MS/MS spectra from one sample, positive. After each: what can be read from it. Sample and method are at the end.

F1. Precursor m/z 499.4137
- vs, over 60%: 95.0858 [C7H11+], 109.1013 [C8H13+], 121.1012, 149.1323 [C11H17+], 481.4045 [C33H53O2+ (H2O lost)], 499.4191 [precursor]
- s, 25 to 60%: 81.0704 [C6H9+], 93.0701 [C7H9+], 107.0857 [C8H11+], 119.0857 [C9H11+], 123.1168 [C9H15+], 127.1117 [C8H15O+], 133.1010 [C10H13+], 135.1167 [C10H15+], 139.1116 [C9H15O+], 147.1168 [C11H15+], 161.1321 [C12H17+], 173.1326 [C13H17+], 187.1480 [C14H19+], 189.1634 [C14H21+], 201.1633 [C15H21+], 203.1799 [C15H23+], 463.3954
- m, 5 to 25%: 69.0705 [C5H9+], 71.0497, 99.0806 [C6H11O+], 113.0962, 125.0962 [C8H13O+], 151.1117 [C10H15O+], 155.1063 [C9H15O2+], 159.1167 [C12H15+], 163.1482 [C12H19+], 167.1430 [C11H19O+], 175.1479 [C13H19+], 177.1638 [C13H21+], 243.2110
Call: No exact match. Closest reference: Panaxadiol, CC1(C)CCCC(C)(C2CCC3(C)C2C(O)CC2C4(C)CCC(O)C(C)(C)C4CCC23C)O1 ([M+H-H2O]+ 443.3884), shifted by +56.0262 (+C3H4O). That gives C33H55O3+. The scaffold is a hypothesis. Observed at 20.0 min.

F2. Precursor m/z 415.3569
- vs, over 60%: 95.0860 [C7H11+], 415.3586 [precursor]
- s, 25 to 60%: 81.0703 [C6H9+], 107.0854 [C8H11+], 109.1012 [C8H13+], 121.1011, 123.1170 [C9H15+], 135.1169 [C10H15+], 137.1323 [C10H17+], 149.1324 [C11H17+]
- m, 5 to 25%: 69.0704 [C5H9+], 83.0857 [C6H11+], 89.0601, 93.0701 [C7H9+], 97.0649 [C6H9O+], 99.0442, 99.0807 [C6H11O+], 111.1166 [C8H15+], 119.0854 [C9H11+], 125.0960 [C8H13O+], 133.0861, 133.1011 [C10H13+], 139.1120 [C9H15O+], 141.0908, 147.1165 [C11H15+], 159.1163 [C12H15+], 161.1320 [C12H17+], 163.1479 [C12H19+], 173.1325 [C13H17+], 175.1478 [C13H19+], 177.1631 [C13H21+], 187.1480 [C14H19+], 189.1639 [C14H21+], 203.1791 [C15H23+], 287.2730, 397.3450
Call: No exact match. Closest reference: 24(S)-hydroxycholesterol, CC(C)C(O)CCC(C)C1CCC2C3CC=C4CC(O)CCC4(C)C3CCC12C ([M+H-H2O]+ 385.3465), shifted by +30.0106 (+CH2O). Ion formula C28H47O2+. The scaffold is a hypothesis. Observed at 20.4 min.

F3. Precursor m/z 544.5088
- vs, over 60%: 121.0649 [C8H9O+], 544.5091 [precursor]
- s, 25 to 60%: 138.0912 [C8H12NO+]
Call: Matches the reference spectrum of n-(4-Hydroxyphenethyl)octacosanamide. Formula C36H65NO2, ion [M+H]+, structure CCCCCCCCCCCCCCCCCCCCCCCCCCCC(=O)NCCc1ccc(O)cc1. The spectrum does not place double bonds or branches. Observed at 20.6 min.

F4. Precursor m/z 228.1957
- vs, over 60%: 95.0858 [C7H11+], 109.1013 [C8H13+], 175.1480 [C13H19+ (2 H2O + NH3 lost)]
- s, 25 to 60%: 81.0703 [C6H9+], 83.0859 [C6H11+], 97.1015 [C7H13+], 193.1585 [C13H21O+ (H2O + NH3 lost)], 228.1962 [precursor]
- m, 5 to 25%: 55.0548 [C4H7+], 67.0548 [C5H7+], 69.0704 [C5H9+], 71.0495 [C4H7O+], 85.0652 [C5H9O+], 93.0701 [C7H9+], 97.0652 [C6H9O+], 107.0857 [C8H11+], 111.0807 [C7H11O+], 111.1169 [C8H15+], 115.0750 [C6H11O2+], 119.0856 [C9H11+], 121.1012, 123.0803 [C8H11O+], 123.1170 [C9H15+], 129.0911 [C7H13O2+ (C6H13N lost)], 133.1011 [C10H13+ (C3H13NO2 lost)], 135.1167 [C10H15+ (C3H11NO2 lost)], 137.0957, 147.1166 [C11H15+ (C2H11NO2 lost)], 149.1325 [C11H17+ (C2H9NO2 lost)], 151.1114 [C10H15O+ (C3H11NO lost)], 151.1480 [C11H19+ (C2H7NO2 lost)], 211.1690 [C13H23O2+ (NH3 lost)]
- w, up to 5%: 99.0808 [C6H11O+], 105.0700 [C8H9+], 155.1066 [C9H15O2+ (C4H11N lost)], 210.1858 [C13H24NO+ (H2O lost)]
Call: Composition C13H26NO2+; not identified further. Likely class: Fatty Acyls. Observed at 19.8 min.

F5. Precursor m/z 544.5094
- vs, over 60%: 121.0648 [C8H9O+], 544.5099 [precursor]
- s, 25 to 60%: 138.0912 [C8H12NO+]
Call: [M+H]+ of n-(4-Hydroxyphenethyl)octacosanamide (C36H65NO2); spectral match. CCCCCCCCCCCCCCCCCCCCCCCCCCCC(=O)NCCc1ccc(O)cc1 Chain, branch and double-bond positions are not determined. Observed at 20.9 min.

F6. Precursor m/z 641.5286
- vs, over 60%: 641.5292 [precursor]
- s, 25 to 60%: 81.0703 [C6H9+], 95.0859 [C7H11+], 109.1014 [C8H13+], 623.5190 [C45H67O+ (H2O lost)]
- m, 5 to 25%: 69.0705 [C5H9+], 93.0703 [C7H9+], 105.0699 [C8H9+], 107.0858 [C8H11+], 119.0855 [C9H11+], 121.1013, 123.1167 [C9H15+], 133.1012 [C10H13+], 135.1170 [C10H15+], 137.1328 [C10H17+], 139.1121 [C9H15O+], 145.1012 [C11H13+], 147.1167 [C11H15+], 149.1325 [C11H17+], 159.1165 [C12H15+], 161.1324 [C12H17+], 163.1478 [C12H19+], 171.1167 [C13H15+], 173.1320 [C13H17+], 175.1481 [C13H19+], 177.1642 [C13H21+], 185.1334 [C14H17+], 187.1479 [C14H19+], 189.1632 [C14H21+], 199.1487 [C15H19+], 201.1641 [C15H21+], 203.1797 [C15H23+], 213.1639 [C16H21+], 215.1802 [C16H23+], 227.1797 [C17H23+], 229.1957 [C17H25+]
Call: Level 4: C45H69O2+. Observed at 20.6 min.

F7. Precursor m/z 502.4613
- vs, over 60%: 121.0649 [C8H9O+], 502.4615 [precursor]
- s, 25 to 60%: 138.0912 [C8H12NO+]
- w, up to 5%: 57.0706 [C4H9+]
Call: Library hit: N-[2-(4-hydroxyphenyl)ethyl]pentacosanamide; C33H59NO2; [M+H]+; CCCCCCCCCCCCCCCCCCCCCCCCC(=O)NCCc1ccc(O)cc1. The spectrum does not place double bonds or branches. Observed at 20.0 min.

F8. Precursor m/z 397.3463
- vs, over 60%: 397.3462 [precursor]
- m, 5 to 25%: 69.0704 [C5H9+], 81.0703 [C6H9+], 93.0702 [C7H9+], 95.0858 [C7H11+], 107.0858 [C8H11+], 109.1013 [C8H13+], 119.0858 [C9H11+], 121.1012, 123.1167 [C9H15+], 133.1010 [C10H13+], 135.1167 [C10H15+], 137.1324 [C10H17+], 147.1167 [C11H15+], 149.1323 [C11H17+], 159.1168 [C12H15+], 161.1325 [C12H17+], 163.1478 [C12H19+], 173.1327 [C13H17+], 175.1478 [C13H19+], 177.1635 [C13H21+], 187.1476 [C14H19+], 189.1635 [C14H21+], 201.1630 [C15H21+], 203.1788 [C15H23+], 215.1792 [C16H23+], 217.1948 [C16H25+], 229.1947 [C17H25+], 255.2107 [C19H27+], 379.3353 [C28H43+ (H2O lost)]
- w, up to 5%: 83.0859 [C6H11+], 105.0702 [C8H9+], 113.0963 [C7H13O+], 145.1006 [C11H13+], 243.2106 [C18H27+], 271.2421 [C20H31+]
Call: Composition C28H45O+; not identified further. Observed at 19.9 min.

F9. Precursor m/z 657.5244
- vs, over 60%: 657.5257 [precursor]
- s, 25 to 60%: 81.0704 [C6H9+], 95.0859 [C7H11+], 107.0858 [C8H11+], 109.1013 [C8H13+], 121.1011, 147.1169 [C11H15+], 639.5141 [C45H67O2+ (H2O lost)]
- m, 5 to 25%: 69.0705 [C5H9+], 93.0702 [C7H9+], 105.0703 [C8H9+], 119.0858 [C9H11+], 123.1171 [C9H15+], 125.0965 [C8H13O+], 131.0860 [C10H11+], 133.1012 [C10H13+], 135.1166 [C10H15+], 145.1016 [C11H13+], 149.1327 [C11H17+], 157.1017 [C12H13+], 159.1167 [C12H15+], 161.1322 [C12H17+], 163.1486 [C12H19+], 173.1327 [C13H17+], 175.1489 [C13H19+], 177.1644 [C13H21+], 185.1331 [C14H17+], 187.1486 [C14H19+], 189.1643 [C14H21+], 199.1487 [C15H19+], 201.1637 [C15H21+], 203.1799 [C15H23+], 211.1487 [C16H19+], 213.1643 [C16H21+], 215.1804 [C16H23+], 227.1813
Call: Level 4: C45H69O3+. Observed at 20.4 min.

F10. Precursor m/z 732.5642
- vs, over 60%: 570.5084 [C34H68NO5+]
- s, 25 to 60%: 60.0450 [C2H6NO+], 262.2525 [C18H32N+], 280.2632 [C18H34NO+], 552.4972 [C34H66NO4+]
- m, 5 to 25%: 69.0703 [C5H9+], 81.0702 [C6H9+], 83.0858 [C6H11+], 93.0700 [C7H9+], 95.0857 [C7H11+], 109.1015 [C8H13+], 119.0855 [C9H11+], 121.1015, 135.1166 [C10H15+], 245.2265 [C18H29+], 263.2351, 272.2577 [C16H34NO2+], 298.2743 [C18H36NO2+], 534.4865 [C34H64NO3+]
- w, up to 5%: 107.0858 [C8H11+], 133.1015 [C10H13+], 221.9459
Call: Ion C40H78NO10+, likely [M+H]+ of C40H77NO10; structure open. Observed at 19.7 min.

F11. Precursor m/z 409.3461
- vs, over 60%: 409.3462 [precursor]
- s, 25 to 60%: 149.1322 [C11H17+]
- m, 5 to 25%: 67.9789, 69.0705 [C5H9+], 71.0496 [C4H7O+], 81.0703 [C6H9+], 83.0858 [C6H11+], 93.0700 [C7H9+], 95.0858 [C7H11+], 107.0857 [C8H11+], 109.1013 [C8H13+], 111.0804 [C7H11O+], 119.0857 [C9H11+], 121.1014, 123.1167 [C9H15+], 133.1009 [C10H13+], 135.1170 [C10H15+], 137.1320 [C10H17+], 145.1009 [C11H13+], 147.1164 [C11H15+], 159.1165 [C12H15+], 161.1328 [C12H17+], 163.1480 [C12H19+], 173.1324 [C13H17+], 175.1479 [C13H19+], 189.1636 [C14H21+], 191.1791 [C14H23+], 203.1793 [C15H23+], 213.1633 [C16H21+], 215.1794 [C16H23+], 217.1944 [C16H25+], 229.1943 [C17H25+], 259.2413 [C19H31+], 284.1768, 351.3037 [C26H39+ (C3H6O lost)], 391.3352 [C29H43+ (H2O lost)]
Call: Composition C29H45O+; not identified further. Observed at 20.0 min.

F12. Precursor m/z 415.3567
- vs, over 60%: 397.3457 [C28H45O+ (H2O lost)], 415.3574 [precursor]
- s, 25 to 60%: 69.0705 [C5H9+], 81.0703 [C6H9+], 95.0858 [C7H11+], 107.0857 [C8H11+], 109.1014 [C8H13+], 111.1170 [C8H15+], 121.1012, 133.1011 [C10H13+], 135.1166 [C10H15+], 139.1115 [C9H15O+], 149.1325 [C11H17+], 161.1322 [C12H17+], 163.1482 [C12H19+], 189.1640 [C14H21+]
- m, 5 to 25%: 67.9614, 93.0701 [C7H9+], 113.0962 [C7H13O+], 119.0861 [C9H11+], 123.1168 [C9H15+], 127.1117 [C8H15O+], 137.1322 [C10H17+], 147.1167 [C11H15+], 159.1167 [C12H15+], 173.1321 [C13H17+], 175.1477 [C13H19+], 177.1635 [C13H21+], 187.1482 [C14H19+], 195.1730, 203.1791 [C15H23+], 221.1897 [C15H25O+], 231.2110 [C17H27+], 243.2103 [C18H27+], 261.2209 [C18H29O+], 379.3351 [C28H43+ (2 H2O lost)]
Call: Composition C28H47O2+; not identified further. Observed at 20.0 min.

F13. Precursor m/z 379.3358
- vs, over 60%: 379.3364 [precursor]
- m, 5 to 25%: 95.0859 [C7H11+], 241.1949 [C18H25+], 255.2102 [C19H27+]
- w, up to 5%: 69.0705 [C5H9+], 81.0703 [C6H9+], 93.0701 [C7H9+], 107.0857 [C8H11+], 109.1014 [C8H13+], 121.1012, 123.1169 [C9H15+], 133.1011 [C10H13+], 135.1165 [C10H15+], 137.1324 [C10H17+], 145.1013 [C11H13+], 149.1323 [C11H17+], 159.1169 [C12H15+], 161.1323 [C12H17+], 163.1478 [C12H19+], 173.1323 [C13H17+], 175.1480 [C13H19+], 177.1637 [C13H21+], 187.1477 [C14H19+], 189.1633 [C14H21+], 201.1637 [C15H21+], 203.1792 [C15H23+], 213.1640 [C16H21+], 215.1794 [C16H23+], 217.1954 [C16H25+], 227.1801 [C17H23+], 229.1943 [C17H25+], 269.2269 [C20H29+], 295.2412 [C22H31+ (C6H12 lost)], 297.2573 [C22H33+ (C6H10 lost)], 323.2727 [C24H35+ (C4H8 lost)], 362.2066
Call: Composition C28H43+; not identified further. Observed at 19.9 min.

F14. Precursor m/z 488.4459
- vs, over 60%: 121.0649 [C8H9O+], 488.4458 [precursor]
- s, 25 to 60%: 138.0912 [C8H12NO+]
Call: Putatively N-Tetracosanoyltyramine (C32H57NO2, [M+H]+): CCCCCCCCCCCCCCCCCCCCCCCC(=O)NCCc1ccc(O)cc1 Branching and double-bond position are not determined by this spectrum. Observed at 19.9 min.

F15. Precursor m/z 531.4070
- vs, over 60%: 105.0007 [C3H5O2S+]
- s, 25 to 60%: 531.4052 [precursor]
- m, 5 to 25%: 57.0705, 69.0704, 71.0861 [C5H11+], 73.0289 [C3H5O2+], 85.1015 [C6H13+], 97.1014 [C7H13+], 111.1170 [C8H15+], 123.0109 [C3H7O3S+], 273.1882 [C15H29O2S+], 291.1978, 345.2090 [C18H33O4S+]
- w, up to 5%: 83.0859 [C6H11+]
Call: C30H58O5S, [M+H]+: CCCCCCCCCCCCOC(=O)CCSCCC(=O)OCCCCCCC(O)CCCCC or an isomer (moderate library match). Chain isomers are possible. Observed at 20.1 min.

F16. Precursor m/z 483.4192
- vs, over 60%: 81.0704 [C6H9+], 95.0859 [C7H11+], 109.1014 [C8H13+], 121.1012, 135.1166 [C10H15+], 149.1323 [C11H17+], 465.4089 [C33H53O+ (H2O lost)], 483.4190 [precursor]
- s, 25 to 60%: 69.0704 [C5H9+], 93.0702 [C7H9+], 107.0856 [C8H11+], 119.0854 [C9H11+], 123.1169 [C9H15+], 133.1010 [C10H13+], 139.1115 [C9H15O+], 147.1167 [C11H15+], 161.1321 [C12H17+], 163.1478 [C12H19+], 175.1480 [C13H19+], 189.1636 [C14H21+]
- m, 5 to 25%: 83.0857 [C6H11+], 97.1016 [C7H13+], 99.0807 [C6H11O+], 111.1170 [C8H15+], 113.0960 [C7H13O+], 137.1321 [C10H17+], 159.1166 [C12H15+], 173.1328 [C13H17+], 177.1638 [C13H21+], 187.1479 [C14H19+], 201.1635 [C15H21+], 203.1799 [C15H23+], 207.1740 [C14H23O+], 215.1793 [C16H23+], 217.1945 [C16H25+], 231.2109 [C17H27+]
Call: Composition C33H55O2+; not identified further. Observed at 20.5 min.

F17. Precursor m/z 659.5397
- vs, over 60%: 641.5284 [C45H69O2+ (H2O lost)], 659.5417 [precursor]
- s, 25 to 60%: 81.0703 [C6H9+], 95.0859 [C7H11+], 107.0858 [C8H11+], 109.1012 [C8H13+], 121.1011, 133.1010 [C10H13+], 135.1167 [C10H15+], 147.1167 [C11H15+], 149.1321 [C11H17+], 159.1165 [C12H15+]
- m, 5 to 25%: 69.0704 [C5H9+], 93.0702 [C7H9+], 105.0699 [C8H9+], 119.0857 [C9H11+], 123.1168 [C9H15+], 125.0962 [C8H13O+], 137.1322 [C10H17+], 145.1010 [C11H13+], 151.1116 [C10H15O+], 161.1326 [C12H17+], 163.1479 [C12H19+], 171.1160 [C13H15+], 173.1320 [C13H17+], 175.1477 [C13H19+], 177.1634 [C13H21+], 185.1325 [C14H17+], 189.1633 [C14H21+], 199.1477 [C15H19+], 201.1637 [C15H21+], 203.1796 [C15H23+], 213.1638 [C16H21+], 215.1795 [C16H23+], 217.1947 [C16H25+], 623.5282
Call: Formula only (level 4): ion C45H71O3+; adduct uncertain. Observed at 19.8 min.

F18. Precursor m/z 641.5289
- vs, over 60%: 641.5320 [precursor]
- s, 25 to 60%: 81.0703 [C6H9+], 95.0859 [C7H11+], 109.1013 [C8H13+], 121.1013, 623.5206 [C45H67O+ (H2O lost)]
- m, 5 to 25%: 69.0705 [C5H9+], 93.0703 [C7H9+], 97.1013 [C7H13+], 105.0698 [C8H9+], 107.0857 [C8H11+], 119.0856 [C9H11+], 123.1171 [C9H15+], 125.0595 [C7H9O2+], 125.0961 [C8H13O+], 133.1011 [C10H13+], 135.1168 [C10H15+], 145.1008 [C11H13+], 147.1167 [C11H15+], 149.1326 [C11H17+], 151.1115 [C10H15O+], 159.1165 [C12H15+], 161.1322 [C12H17+], 163.1480 [C12H19+], 171.1167 [C13H15+], 173.1325 [C13H17+], 175.1482 [C13H19+], 185.1325 [C14H17+], 187.1479 [C14H19+], 189.1634 [C14H21+], 199.1473 [C15H19+], 201.1634 [C15H21+], 203.1793 [C15H23+], 213.1629 [C16H21+], 215.1783, 267.2103 [C20H27+]
Call: Formula only (level 4): ion C45H69O2+; adduct uncertain. Observed at 19.9 min.

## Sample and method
Organism: Solanum capsicoides
Instrument: Q Exactive Plus
Preparation in this study: Herbarium plant material extracted; LC-MS/MS on Q Exactive Plus in positive mode.
Run details: method: positive mode, Q Exactive Plus; material: herbarium plant specimen
Title: RFA Herbarium Solanum samples 2018
Keywords: Solanum, Herbarium
